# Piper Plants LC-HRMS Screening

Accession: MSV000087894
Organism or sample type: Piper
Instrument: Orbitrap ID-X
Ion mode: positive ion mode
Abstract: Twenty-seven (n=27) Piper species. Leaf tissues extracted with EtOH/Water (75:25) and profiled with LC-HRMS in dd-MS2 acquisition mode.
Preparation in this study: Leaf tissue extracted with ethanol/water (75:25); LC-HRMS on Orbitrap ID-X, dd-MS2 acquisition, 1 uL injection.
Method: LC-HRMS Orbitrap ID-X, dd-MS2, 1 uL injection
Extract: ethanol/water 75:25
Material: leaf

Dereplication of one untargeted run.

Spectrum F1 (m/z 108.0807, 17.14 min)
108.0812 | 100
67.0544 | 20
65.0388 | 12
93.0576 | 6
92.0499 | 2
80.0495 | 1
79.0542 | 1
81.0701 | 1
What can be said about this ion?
The ion is C7H10N+. Likely class: Pyridines and derivatives. Confidence 1.00.
Peak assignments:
  65.0388 C5H5+
  67.0544 C5H7+
  79.0542 C6H7+
  80.0495 C5H6N+
  81.0701 C6H9+
  92.0499 C6H6N+
  93.0576 C6H7N+•
  108.0812 C7H10N+ precursor

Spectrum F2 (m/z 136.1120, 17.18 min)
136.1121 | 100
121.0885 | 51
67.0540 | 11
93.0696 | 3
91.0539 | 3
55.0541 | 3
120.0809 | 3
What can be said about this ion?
The ion is C9H14N+. Confidence 1.00.
Peak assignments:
  55.0541 C4H7+
  67.0540 C5H7+
  91.0539 C7H7+
  93.0696 C7H9+
  120.0809 C8H10N+
  121.0885 C8H11N+•
  136.1121 C9H14N+ precursor

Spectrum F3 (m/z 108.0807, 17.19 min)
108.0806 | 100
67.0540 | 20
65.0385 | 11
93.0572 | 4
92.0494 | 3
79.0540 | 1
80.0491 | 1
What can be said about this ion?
The ion is C7H10N+. Confidence 1.00.
Peak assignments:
  65.0385 C5H5+
  67.0540 C5H7+
  79.0540 C6H7+
  80.0491 C5H6N+
  92.0494 C6H6N+
  93.0572 C6H7N+•
  108.0806 C7H10N+ precursor

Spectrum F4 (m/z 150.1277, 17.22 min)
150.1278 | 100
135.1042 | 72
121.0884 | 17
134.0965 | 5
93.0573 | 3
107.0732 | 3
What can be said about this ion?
The ion is C10H16N+. Confidence 1.00.
Peak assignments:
  121.0884 C8H11N+•
  134.0965 C9H12N+
  135.1042 C9H13N+•
  150.1278 C10H16N+ precursor

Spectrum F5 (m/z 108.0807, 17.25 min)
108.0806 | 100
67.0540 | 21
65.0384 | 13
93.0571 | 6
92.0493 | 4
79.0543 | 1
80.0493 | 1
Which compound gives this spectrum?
The ion is C7H10N+. Confidence 1.00.
Peak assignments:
  65.0384 C5H5+
  67.0540 C5H7+
  79.0543 C6H7+
  80.0493 C5H6N+
  92.0493 C6H6N+
  93.0571 C6H7N+•
  108.0806 C7H10N+ precursor

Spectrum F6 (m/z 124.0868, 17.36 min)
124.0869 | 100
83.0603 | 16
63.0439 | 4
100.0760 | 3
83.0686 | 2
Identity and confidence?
The ion is C6H10N3+. Confidence 0.98.
Peak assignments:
  83.0603 C4H7N2+
  124.0869 C6H10N3+ precursor

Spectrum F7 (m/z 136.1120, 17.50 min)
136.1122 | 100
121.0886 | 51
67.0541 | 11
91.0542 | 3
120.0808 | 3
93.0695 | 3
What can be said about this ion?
The ion is C9H14N+. Confidence 1.00.
Peak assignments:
  67.0541 C5H7+
  91.0542 C7H7+
  93.0695 C7H9+
  120.0808 C8H10N+
  121.0886 C8H11N+•
  136.1122 C9H14N+ precursor

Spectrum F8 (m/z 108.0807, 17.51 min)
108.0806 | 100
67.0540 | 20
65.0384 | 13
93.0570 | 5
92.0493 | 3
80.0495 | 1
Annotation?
The ion is C7H10N+. Confidence 1.00.
Peak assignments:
  65.0384 C5H5+
  67.0540 C5H7+
  80.0495 C5H6N+
  92.0493 C6H6N+
  93.0570 C6H7N+•
  108.0806 C7H10N+ precursor

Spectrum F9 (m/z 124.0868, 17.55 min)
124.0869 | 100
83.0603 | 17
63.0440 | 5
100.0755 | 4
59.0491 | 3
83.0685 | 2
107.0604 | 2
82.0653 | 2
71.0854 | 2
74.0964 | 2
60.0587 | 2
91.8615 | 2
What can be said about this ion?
The ion is C6H10N3+. Confidence 0.97.
Peak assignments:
  82.0653 C5H8N+
  83.0603 C4H7N2+
  107.0604 C6H7N2+
  124.0869 C6H10N3+ precursor

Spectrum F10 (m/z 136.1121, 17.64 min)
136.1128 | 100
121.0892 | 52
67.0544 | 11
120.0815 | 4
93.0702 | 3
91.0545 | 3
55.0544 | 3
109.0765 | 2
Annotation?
The ion is C9H14N+. Confidence 1.00.
Peak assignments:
  55.0544 C4H7+
  67.0544 C5H7+
  91.0545 C7H7+
  93.0702 C7H9+
  120.0815 C8H10N+
  121.0892 C8H11N+•
  136.1128 C9H14N+ precursor

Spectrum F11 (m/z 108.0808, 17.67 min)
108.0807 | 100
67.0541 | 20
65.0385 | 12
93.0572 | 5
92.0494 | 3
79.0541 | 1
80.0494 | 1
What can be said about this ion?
The ion is C7H10N+. Likely class: Pyridines and derivatives. Confidence 1.00.
Peak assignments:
  65.0385 C5H5+
  67.0541 C5H7+
  79.0541 C6H7+
  80.0494 C5H6N+
  92.0494 C6H6N+
  93.0572 C6H7N+•
  108.0807 C7H10N+ precursor

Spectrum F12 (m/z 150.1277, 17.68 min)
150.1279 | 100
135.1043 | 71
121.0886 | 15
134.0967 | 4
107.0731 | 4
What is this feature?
The ion is C10H16N+. Confidence 1.00.
Peak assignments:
  121.0886 C8H11N+•
  134.0967 C9H12N+
  135.1043 C9H13N+•
  150.1279 C10H16N+ precursor
